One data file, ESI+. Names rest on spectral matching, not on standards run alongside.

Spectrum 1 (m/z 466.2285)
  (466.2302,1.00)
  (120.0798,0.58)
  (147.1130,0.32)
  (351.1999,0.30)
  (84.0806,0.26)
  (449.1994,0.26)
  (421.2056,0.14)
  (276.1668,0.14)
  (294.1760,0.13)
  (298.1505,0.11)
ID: C21H32N5O7+; most likely C21H31N5O7 as [M+H]+. No structure assigned. RT 1820 s.
Candidates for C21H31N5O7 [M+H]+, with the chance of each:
- NCCCCC(NC(=O)C(Cc1ccccc1)NC(=O)CNC(=O)C(N)CC(=O)O)C(=O)O (in silico) (0.22)
- something else (0.78)
Peak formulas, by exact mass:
- 84.0806: C5H10N+
- 120.0798: C8H10N+
- 147.1130: C6H15N2O2+
- 276.1668: C10H22N5O4+ (C11H10O3 lost)
- 294.1760: C10H24N5O5+ (C11H8O2 lost)
- 298.1505: C12H20N5O4+ (C9H12O3 lost)
- 421.2056: C20H29N4O6+ (CH3NO lost)
- 449.1994: C21H29N4O7+ (NH3 lost)
- 466.2302: C21H32N5O7+ (precursor)

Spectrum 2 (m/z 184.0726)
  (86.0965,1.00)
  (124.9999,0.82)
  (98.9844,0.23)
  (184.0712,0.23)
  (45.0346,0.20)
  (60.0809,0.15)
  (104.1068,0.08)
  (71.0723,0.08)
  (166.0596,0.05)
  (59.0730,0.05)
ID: The ion is C5H15NO4P+. RT 1891 s.
Peak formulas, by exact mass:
- 45.0346: C2H5O+ (C3H10NO3P lost)
- 60.0809: C3H10N+ (C2H5O4P lost)
- 86.0965: C5H12N+ (H3PO4 lost)
- 98.9844: H4O4P+ (C5H11N lost)
- 104.1068: C5H14NO+ (HPO3 lost)
- 124.9999: C2H6O4P+ (C3H9N lost)
- 184.0712: C5H15NO4P+ (precursor)

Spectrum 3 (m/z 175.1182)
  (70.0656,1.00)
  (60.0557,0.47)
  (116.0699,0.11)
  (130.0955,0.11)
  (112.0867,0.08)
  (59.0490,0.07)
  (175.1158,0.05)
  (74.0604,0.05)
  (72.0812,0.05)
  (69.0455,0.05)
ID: Level 2: Arginine | C6H14N4O2 | [M+H]+ | N=C(N)NCCCC(N)C(=O)O. Compound class: Organic acids and derivatives / Carboxylic acids and derivatives. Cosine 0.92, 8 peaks. RT 1814 s.
Peak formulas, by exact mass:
- 70.0656: C4H8N+ (C2H7N3O2 lost)
- 72.0812: C4H10N+ (C2H5N3O2 lost)
- 112.0867: C5H10N3+ (CH5NO2 lost)
- 116.0699: C5H10NO2+ (piece *CCCC(N)C(=O)O)

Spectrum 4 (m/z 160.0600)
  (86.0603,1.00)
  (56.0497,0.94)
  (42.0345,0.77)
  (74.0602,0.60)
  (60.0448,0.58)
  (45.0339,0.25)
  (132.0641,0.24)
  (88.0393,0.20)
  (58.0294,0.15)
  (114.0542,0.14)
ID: The ion is C6H10NO4+. Class: Carboxylic acids and derivatives. RT 1907 s.
Peak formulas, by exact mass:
- 42.0345: C2H4N+ (C4H6O4 lost)
- 45.0339: C2H5O+ (C4H5NO3 lost)
- 56.0497: C3H6N+ (C3H4O4 lost)
- 58.0294: C2H4NO+ (C4H6O3 lost)
- 60.0448: C2H6NO+ (C4H4O3 lost)
- 74.0602: C3H8NO+ (C3H2O3 lost)
- 86.0603: C4H8NO+ (C2H2O3 lost)
- 88.0393: C3H6NO2+ (C3H4O2 lost)
- 114.0542: C5H8NO2+ (CH2O2 lost)
- 132.0641: C5H10NO3+ (CO lost)

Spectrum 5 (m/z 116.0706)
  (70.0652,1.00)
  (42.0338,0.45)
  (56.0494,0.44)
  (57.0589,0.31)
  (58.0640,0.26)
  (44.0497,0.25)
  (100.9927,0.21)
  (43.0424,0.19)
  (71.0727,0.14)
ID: The ion is C5H10NO2+. RT 1915 s.
Peak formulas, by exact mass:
- 42.0338: C2H4N+ (C3H6O2 lost)
- 44.0497: C2H6N+ (C3H4O2 lost)
- 56.0494: C3H6N+ (C2H4O2 lost)
- 58.0640: C3H8N+ (C2H2O2 lost)
- 70.0652: C4H8N+ (CH2O2 lost)

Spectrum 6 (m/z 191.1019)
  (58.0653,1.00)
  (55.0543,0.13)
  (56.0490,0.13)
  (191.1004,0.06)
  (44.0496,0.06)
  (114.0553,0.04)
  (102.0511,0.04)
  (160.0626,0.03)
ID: C7H15N2O4+; most likely C7H14N2O4 as [M+H]+. No structure assigned. Class: Carboxylic acids and derivatives. RT 1902 s.
Peak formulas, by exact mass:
- 44.0496: C2H6N+ (C5H9NO4 lost)
- 55.0543: C4H7+ (C3H8N2O4 lost)
- 56.0490: C3H6N+ (C4H9NO4 lost)
- 58.0653: C3H8N+ (C4H7NO4 lost)
- 114.0553: C5H8NO2+ (C2H7NO2 lost)
- 191.1004: C7H15N2O4+ (precursor)

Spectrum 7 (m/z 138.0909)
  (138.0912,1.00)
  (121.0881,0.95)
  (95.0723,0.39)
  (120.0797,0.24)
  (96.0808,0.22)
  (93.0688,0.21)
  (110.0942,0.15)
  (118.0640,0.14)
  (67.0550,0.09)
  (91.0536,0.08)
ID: C8H12NO+; most likely C8H11NO as [M+H]+. No structure assigned. RT 1818 s.
Candidates, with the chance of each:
- 2,4,6-Trimethylpyridine 1-oxide, Cc1cc(C)[n+]([O-])c(C)c1 as [M+H]+ (0.25)
- 1-hydroxy-2,4,5-trimethylpyridin-1-ium, Cc1cc(C)[n+](O)cc1C as [M]+ (0.13)
- 1-hydroxy-2,3,6-trimethylpyridin-1-ium, Cc1ccc(C)[n+](O)c1C as [M]+ (0.09)
- 1-hydroxy-2,3,4-trimethylpyridin-1-ium, Cc1cc[n+](O)c(C)c1C as [M]+ (0.07)
- 2,3,5-trimethyl-1-oxidopyridin-1-ium, Cc1cc(C)c(C)[n+]([O-])c1 as [M+H]+ (0.04)
- something else (0.42)
Peak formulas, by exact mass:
- 67.0550: C5H7+ (C3H5NO lost)
- 91.0536: C7H7+ (CH5NO lost)
- 93.0688: C7H9+ (CH3NO lost)
- 96.0808: C6H10N+ (C2H2O lost)
- 120.0797: C8H10N+ (H2O lost)
- 138.0912: C8H12NO+ (precursor)

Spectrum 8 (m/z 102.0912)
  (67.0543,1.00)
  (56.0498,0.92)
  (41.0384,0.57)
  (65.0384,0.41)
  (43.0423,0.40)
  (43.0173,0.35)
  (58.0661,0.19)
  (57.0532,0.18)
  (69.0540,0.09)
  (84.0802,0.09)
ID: The ion is C5H12NO+. RT 1832 s.
Peak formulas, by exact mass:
- 41.0384: C3H5+ (C2H7NO lost)
- 43.0173: C2H3O+ (C3H9N lost)
- 56.0498: C3H6N+ (C2H6O lost)
- 58.0661: C3H8N+ (C2H4O lost)
- 67.0543: C5H7+ (H2O + NH3 lost)
- 84.0802: C5H10N+ (H2O lost)

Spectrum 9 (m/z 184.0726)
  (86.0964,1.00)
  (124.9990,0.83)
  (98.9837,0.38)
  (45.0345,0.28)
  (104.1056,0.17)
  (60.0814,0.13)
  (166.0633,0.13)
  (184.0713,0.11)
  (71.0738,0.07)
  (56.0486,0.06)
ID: The ion is C5H15NO4P+. RT 1890 s.
Peak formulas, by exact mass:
- 45.0345: C2H5O+ (C3H10NO3P lost)
- 56.0486: C3H6N+ (C2H9O4P lost)
- 60.0814: C3H10N+ (C2H5O4P lost)
- 86.0964: C5H12N+ (H3PO4 lost)
- 98.9837: H4O4P+ (C5H11N lost)
- 104.1056: C5H14NO+ (HPO3 lost)
- 124.9990: C2H6O4P+ (C3H9N lost)
- 166.0633: C5H13NO3P+ (H2O lost)
- 184.0713: C5H15NO4P+ (precursor)

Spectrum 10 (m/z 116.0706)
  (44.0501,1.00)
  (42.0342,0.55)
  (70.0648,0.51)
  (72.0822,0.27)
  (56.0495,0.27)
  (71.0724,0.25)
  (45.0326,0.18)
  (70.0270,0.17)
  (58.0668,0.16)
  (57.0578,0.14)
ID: The ion is C5H10NO2+. RT 1913 s.
Peak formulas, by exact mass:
- 42.0342: C2H4N+ (C3H6O2 lost)
- 44.0501: C2H6N+ (C3H4O2 lost)
- 45.0326: C2H5O+ (C3H5NO lost)
- 56.0495: C3H6N+ (C2H4O2 lost)
- 70.0648: C4H8N+ (CH2O2 lost)
- 72.0822: C4H10N+ (CO2 lost)

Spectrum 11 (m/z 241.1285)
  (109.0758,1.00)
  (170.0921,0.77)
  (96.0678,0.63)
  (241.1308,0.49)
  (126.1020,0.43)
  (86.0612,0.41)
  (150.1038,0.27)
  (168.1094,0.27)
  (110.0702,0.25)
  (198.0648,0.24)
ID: [M+H]+ of C10H16N4O3. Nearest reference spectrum Anserine, Cn1cncc1CC(NC(=O)CCN)C(=O)O; the fit is partial, so an isomer is as likely. Compound class: Peptidomimetics. RT 1849 s.
Peak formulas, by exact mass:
- 109.0758: C6H9N2+ (C4H8N2O3 lost)
- 110.0702: C5H8N3+ (C5H9NO3 lost)
- 126.1020: C6H12N3+ (C4H5NO3 lost)
- 150.1038: C8H12N3+ (C2H5NO3 lost)
- 170.0921: C7H12N3O2+ (C3H5NO lost)
- 241.1308: C10H17N4O3+ (precursor)

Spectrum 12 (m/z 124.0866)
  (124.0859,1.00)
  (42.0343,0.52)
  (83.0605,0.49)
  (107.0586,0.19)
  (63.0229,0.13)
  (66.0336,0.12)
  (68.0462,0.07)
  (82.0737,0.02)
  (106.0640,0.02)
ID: The ion is C6H10N3+. RT 1878 s.
Peak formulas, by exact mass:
- 42.0343: C2H4N+ (C4H6N2 lost)
- 63.0229: C5H3+ (CH7N3 lost)
- 66.0336: C4H4N+ (C2H6N2 lost)
- 83.0605: C4H7N2+ (C2H3N lost)
- 124.0859: C6H10N3+ (precursor)

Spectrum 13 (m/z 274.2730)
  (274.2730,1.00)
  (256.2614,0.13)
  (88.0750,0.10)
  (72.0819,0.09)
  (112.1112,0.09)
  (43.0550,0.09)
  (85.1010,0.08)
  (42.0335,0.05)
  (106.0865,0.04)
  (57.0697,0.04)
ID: The ion is C16H36NO2+. Class: Organonitrogen compounds. RT 1861 s.
Candidates, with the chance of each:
- Lauryldiethanolamine, CCCCCCCCCCCCN(CCO)CCO as [M+H]+ (0.36)
- Palmitic acid, CCCCCCCCCCCCCCCC(=O)O as [M+NH4]+ (0.14)
- something else (0.50)
Peak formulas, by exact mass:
- 42.0335: C2H4N+
- 43.0550: C3H7+
- 57.0697: C4H9+
- 72.0819: C4H10N+
- 85.1010: C6H13+ (C10H23NO2 lost)
- 88.0750: C4H10NO+ (C12H26O lost)
- 106.0865: C4H12NO2+ (C12H24 lost)
- 112.1112: C7H14N+ (C9H22O2 lost)
- 256.2614: C16H34NO+ (H2O lost)
- 274.2730: C16H36NO2+ (precursor)

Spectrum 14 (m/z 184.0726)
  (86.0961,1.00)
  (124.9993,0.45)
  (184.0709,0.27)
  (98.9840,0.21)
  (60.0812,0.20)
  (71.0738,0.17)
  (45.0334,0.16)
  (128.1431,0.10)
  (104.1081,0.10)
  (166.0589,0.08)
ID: The ion is C5H15NO4P+. RT 1824 s.
Peak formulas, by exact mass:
- 45.0334: C2H5O+ (C3H10NO3P lost)
- 60.0812: C3H10N+ (C2H5O4P lost)
- 86.0961: C5H12N+ (H3PO4 lost)
- 98.9840: H4O4P+ (C5H11N lost)
- 104.1081: C5H14NO+ (HPO3 lost)
- 124.9993: C2H6O4P+ (C3H9N lost)

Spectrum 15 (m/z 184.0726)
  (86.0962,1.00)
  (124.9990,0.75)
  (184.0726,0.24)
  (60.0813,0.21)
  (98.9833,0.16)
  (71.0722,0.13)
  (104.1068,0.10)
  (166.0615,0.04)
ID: The ion is C5H15NO4P+. RT 1857 s.
Peak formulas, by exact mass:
- 60.0813: C3H10N+ (C2H5O4P lost)
- 86.0962: C5H12N+ (H3PO4 lost)
- 98.9833: H4O4P+ (C5H11N lost)
- 104.1068: C5H14NO+ (HPO3 lost)
- 124.9990: C2H6O4P+ (C3H9N lost)
- 184.0726: C5H15NO4P+ (precursor)

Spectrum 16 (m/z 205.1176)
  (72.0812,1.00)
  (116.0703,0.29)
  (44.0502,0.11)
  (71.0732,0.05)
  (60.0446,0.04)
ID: C8H17N2O4+; most likely C8H16N2O4 as [M+H]+. No structure assigned. Class: Carboxylic acids and derivatives. RT 1912 s.
Peak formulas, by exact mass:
- 44.0502: C2H6N+ (C6H11NO4 lost)
- 60.0446: C2H6NO+ (C6H11NO3 lost)
- 72.0812: C4H10N+ (C4H7NO4 lost)
- 116.0703: C5H10NO2+ (C3H7NO2 lost)

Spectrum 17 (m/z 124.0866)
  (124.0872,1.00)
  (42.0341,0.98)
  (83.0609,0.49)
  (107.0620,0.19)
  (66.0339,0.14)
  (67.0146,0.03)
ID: The ion is C6H10N3+. RT 1841 s.
Peak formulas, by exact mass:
- 42.0341: C2H4N+ (C4H6N2 lost)
- 66.0339: C4H4N+ (C2H6N2 lost)
- 83.0609: C4H7N2+ (C2H3N lost)
- 124.0872: C6H10N3+ (precursor)

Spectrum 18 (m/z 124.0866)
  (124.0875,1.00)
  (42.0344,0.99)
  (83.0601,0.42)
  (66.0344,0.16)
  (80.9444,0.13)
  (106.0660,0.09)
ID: The ion is C6H10N3+. RT 1880 s.
Peak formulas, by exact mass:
- 42.0344: C2H4N+ (C4H6N2 lost)
- 66.0344: C4H4N+ (C2H6N2 lost)
- 83.0601: C4H7N2+ (C2H3N lost)
- 124.0875: C6H10N3+ (precursor)

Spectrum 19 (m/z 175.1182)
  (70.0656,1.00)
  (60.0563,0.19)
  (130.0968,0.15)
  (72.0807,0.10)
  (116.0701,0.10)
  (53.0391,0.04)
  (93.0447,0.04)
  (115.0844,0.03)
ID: [M+H]+, C6H14N4O2, O=C(O)C(N)CCCNC(=N)N, Arginine [level 2]. Compound class: Organic acids and derivatives > Carboxylic acids and derivatives. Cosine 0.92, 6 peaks. RT 1812 s.
Peak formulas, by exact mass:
- 70.0656: C4H8N+ (C2H7N3O2 lost)
- 72.0807: C4H10N+ (C2H5N3O2 lost)
- 116.0701: C5H10NO2+ (piece *CCCC(N)C(=O)O)
- 130.0968: C5H12N3O+ (CH3NO lost)

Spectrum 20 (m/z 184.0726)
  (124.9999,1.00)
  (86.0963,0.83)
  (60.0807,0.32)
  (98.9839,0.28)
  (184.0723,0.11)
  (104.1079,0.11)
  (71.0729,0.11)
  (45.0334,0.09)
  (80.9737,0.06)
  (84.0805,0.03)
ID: The ion is C5H15NO4P+. RT 1858 s.
Peak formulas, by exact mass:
- 45.0334: C2H5O+ (C3H10NO3P lost)
- 60.0807: C3H10N+ (C2H5O4P lost)
- 80.9737: H2O3P+ (C5H13NO lost)
- 86.0963: C5H12N+ (H3PO4 lost)
- 98.9839: H4O4P+ (C5H11N lost)
- 104.1079: C5H14NO+ (HPO3 lost)
- 124.9999: C2H6O4P+ (C3H9N lost)
- 184.0723: C5H15NO4P+ (precursor)

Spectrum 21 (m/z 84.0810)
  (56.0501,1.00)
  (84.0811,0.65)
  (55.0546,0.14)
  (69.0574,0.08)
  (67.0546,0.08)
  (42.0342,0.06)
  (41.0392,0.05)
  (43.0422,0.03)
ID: The ion is C5H10N+. RT 1844 s.
Peak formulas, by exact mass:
- 41.0392: C3H5+ (C2H5N lost)
- 42.0342: C2H4N+ (C3H6 lost)
- 55.0546: C4H7+ (CH3N lost)
- 56.0501: C3H6N+ (C2H4 lost)
- 67.0546: C5H7+ (NH3 lost)
- 84.0811: C5H10N+ (precursor)

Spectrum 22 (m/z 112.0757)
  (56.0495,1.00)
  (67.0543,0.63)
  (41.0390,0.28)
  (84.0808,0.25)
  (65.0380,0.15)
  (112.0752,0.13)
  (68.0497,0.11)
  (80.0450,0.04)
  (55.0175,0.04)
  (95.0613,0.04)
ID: C6H10NO+; most likely C6H9NO as [M+H]+. No structure assigned. RT 1839 s.
Candidates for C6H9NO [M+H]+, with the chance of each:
- 2,3,4,5-tetrahydropyridine-6-carbaldehyde, O=CC1=NCCCC1 (0.32)
- 1,2,3,4-tetrahydropyridine-5-carbaldehyde, O=CC1=CNCCC1 (0.08)
- something else (0.60)
Peak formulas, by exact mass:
- 41.0390: C3H5+ (C3H5NO lost)
- 56.0495: C3H6N+ (C3H4O lost)
- 65.0380: C5H5+ (CH5NO lost)
- 67.0543: C5H7+ (CH3NO lost)
- 68.0497: C4H6N+ (C2H4O lost)
- 84.0808: C5H10N+ (CO lost)
- 112.0752: C6H10NO+ (precursor)

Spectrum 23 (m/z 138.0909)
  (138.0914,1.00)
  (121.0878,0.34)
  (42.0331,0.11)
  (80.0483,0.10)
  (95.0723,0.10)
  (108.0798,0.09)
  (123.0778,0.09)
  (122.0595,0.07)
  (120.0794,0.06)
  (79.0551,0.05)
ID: The ion is C8H12NO+. Class: Pyridines and derivatives. RT 1901 s.
Candidates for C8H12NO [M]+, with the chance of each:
- 1-hydroxy-3,4,5-trimethylpyridin-1-ium, Cc1c[n+](O)cc(C)c1C (0.26)
- 1-hydroxy-2,3,4-trimethylpyridin-1-ium, Cc1cc[n+](O)c(C)c1C (0.13)
- 1-hydroxy-2,3,6-trimethylpyridin-1-ium, Cc1ccc(C)[n+](O)c1C (0.12)
- 1-hydroxy-2,4,6-trimethylpyridin-1-ium, Cc1cc(C)[n+](O)c(C)c1 (0.09)
- something else (0.40)
Peak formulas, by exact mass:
- 42.0331: C2H4N+ (C6H8O lost)
- 79.0551: C6H7+ (C2H5NO lost)
- 80.0483: C5H6N+ (C3H6O lost)
- 108.0798: C7H10N+ (CH2O lost)
- 120.0794: C8H10N+ (H2O lost)
- 122.0595: C7H8NO+ (CH4 lost)
- 138.0914: C8H12NO+ (precursor)

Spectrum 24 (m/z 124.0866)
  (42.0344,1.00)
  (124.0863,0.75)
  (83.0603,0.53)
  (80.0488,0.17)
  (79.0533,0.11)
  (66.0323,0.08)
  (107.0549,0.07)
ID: The ion is C6H10N3+. RT 1845 s.
Peak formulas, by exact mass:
- 42.0344: C2H4N+ (C4H6N2 lost)
- 66.0323: C4H4N+ (C2H6N2 lost)
- 80.0488: C5H6N+ (CH4N2 lost)
- 83.0603: C4H7N2+ (C2H3N lost)
- 124.0863: C6H10N3+ (precursor)

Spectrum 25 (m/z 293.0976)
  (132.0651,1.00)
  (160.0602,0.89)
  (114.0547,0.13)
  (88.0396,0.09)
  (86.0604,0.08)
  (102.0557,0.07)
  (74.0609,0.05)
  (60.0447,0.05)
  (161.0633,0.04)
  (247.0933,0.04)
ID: [M+H]+ of EDTA (C10H16N2O8); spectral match. O=C(O)CN(CCN(CC(=O)O)CC(=O)O)CC(=O)O. Belongs to Carboxylic acids and derivatives. RT 1907 s.
Peak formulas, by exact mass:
- 60.0447: C2H6NO+
- 74.0609: C3H8NO+
- 86.0604: C4H8NO+
- 88.0396: C3H6NO2+
- 102.0557: C4H8NO2+ (C6H9NO6 lost)
- 114.0547: C5H8NO2+ (C5H9NO6 lost)
- 132.0651: C5H10NO3+ (C5H7NO5 lost)
- 160.0602: C6H10NO4+ (piece *CCN(CC(=O)O)CC(=O)O)
- 247.0933: C9H15N2O6+ (CH2O2 lost)

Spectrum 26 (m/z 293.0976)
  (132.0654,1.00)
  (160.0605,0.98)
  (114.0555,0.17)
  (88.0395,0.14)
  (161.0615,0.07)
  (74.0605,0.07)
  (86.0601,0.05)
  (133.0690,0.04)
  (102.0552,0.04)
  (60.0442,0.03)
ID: Level 2: EDTA | C10H16N2O8 | [M+H]+ | O=C(O)CN(CCN(CC(=O)O)CC(=O)O)CC(=O)O. Class: Carboxylic acids and derivatives. RT 1904 s.
Peak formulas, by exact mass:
- 60.0442: C2H6NO+
- 74.0605: C3H8NO+
- 86.0601: C4H8NO+
- 88.0395: C3H6NO2+
- 102.0552: C4H8NO2+ (C6H9NO6 lost)
- 114.0555: C5H8NO2+ (C5H9NO6 lost)
- 132.0654: C5H10NO3+ (C5H7NO5 lost)
- 160.0605: C6H10NO4+ (piece *CCN(CC(=O)O)CC(=O)O)

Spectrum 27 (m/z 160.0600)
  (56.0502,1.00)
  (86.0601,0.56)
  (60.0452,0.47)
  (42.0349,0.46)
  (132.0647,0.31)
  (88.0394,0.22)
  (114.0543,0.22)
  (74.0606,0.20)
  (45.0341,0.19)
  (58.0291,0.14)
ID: The ion is C6H10NO4+. Class: Carboxylic acids and derivatives. May be an in-source fragment. RT 1905 s.
Peak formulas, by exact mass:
- 42.0349: C2H4N+ (C4H6O4 lost)
- 45.0341: C2H5O+ (C4H5NO3 lost)
- 56.0502: C3H6N+ (C3H4O4 lost)
- 58.0291: C2H4NO+ (C4H6O3 lost)
- 60.0452: C2H6NO+ (C4H4O3 lost)
- 74.0606: C3H8NO+ (C3H2O3 lost)
- 86.0601: C4H8NO+ (C2H2O3 lost)
- 88.0394: C3H6NO2+ (C3H4O2 lost)
- 114.0543: C5H8NO2+ (CH2O2 lost)
- 132.0647: C5H10NO3+ (CO lost)

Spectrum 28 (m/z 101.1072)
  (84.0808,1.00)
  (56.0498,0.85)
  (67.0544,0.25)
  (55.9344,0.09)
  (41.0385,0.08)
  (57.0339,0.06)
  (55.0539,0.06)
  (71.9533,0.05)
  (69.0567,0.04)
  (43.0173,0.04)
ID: C5H13N2+; most likely C5H12N2 as [M+H]+. No structure assigned. RT 1849 s.
Candidates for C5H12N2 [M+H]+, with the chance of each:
- piperidin-3-amine, NC1CCCNC1 (0.16)
- piperidin-4-amine, NC1CCNCC1 (0.12)
- NCC1CCCN1 (0.11)
- something else (0.61)
Peak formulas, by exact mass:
- 41.0385: C3H5+ (C2H8N2 lost)
- 55.0539: C4H7+ (CH6N2 lost)
- 56.0498: C3H6N+ (C2H7N lost)
- 84.0808: C5H10N+ (NH3 lost)

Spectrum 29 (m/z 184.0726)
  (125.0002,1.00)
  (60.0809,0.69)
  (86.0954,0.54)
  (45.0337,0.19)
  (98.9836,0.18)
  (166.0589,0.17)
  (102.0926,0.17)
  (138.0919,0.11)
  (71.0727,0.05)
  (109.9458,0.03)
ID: The ion is C5H15NO4P+. RT 1821 s.
Peak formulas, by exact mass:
- 45.0337: C2H5O+ (C3H10NO3P lost)
- 60.0809: C3H10N+ (C2H5O4P lost)
- 86.0954: C5H12N+ (H3PO4 lost)
- 98.9836: H4O4P+ (C5H11N lost)
- 102.0926: C5H12NO+ (H3O3P lost)
- 125.0002: C2H6O4P+ (C3H9N lost)

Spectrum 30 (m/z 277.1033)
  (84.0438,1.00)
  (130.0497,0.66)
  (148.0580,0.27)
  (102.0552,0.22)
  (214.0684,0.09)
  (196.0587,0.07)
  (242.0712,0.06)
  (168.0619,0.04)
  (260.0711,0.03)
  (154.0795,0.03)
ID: Putatively .gamma.-Glutamyl-L-glutamic Acid (C10H16N2O7, [M+H]+): NC(CCC(=O)NC(CCC(=O)O)C(=O)O)C(=O)O. Class: Organic acids and derivatives > Carboxylic acids and derivatives. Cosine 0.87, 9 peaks. RT 1883 s.
Peak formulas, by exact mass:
- 84.0438: C4H6NO+ (C6H11NO6 lost)
- 102.0552: C4H8NO2+ (piece *CCC(N)C(=O)O)
- 130.0497: C5H8NO3+ (piece *C(=O)CCC(N)C(=O)O)
- 196.0587: C9H10NO4+ (CH7NO3 lost)

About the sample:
Organism: Homo sapiens
Mass spectrometer: 6545 Q-TOF LC/MS
Title: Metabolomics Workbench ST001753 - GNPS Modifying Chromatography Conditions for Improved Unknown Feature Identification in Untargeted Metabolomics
Tags: GNPS
Accession: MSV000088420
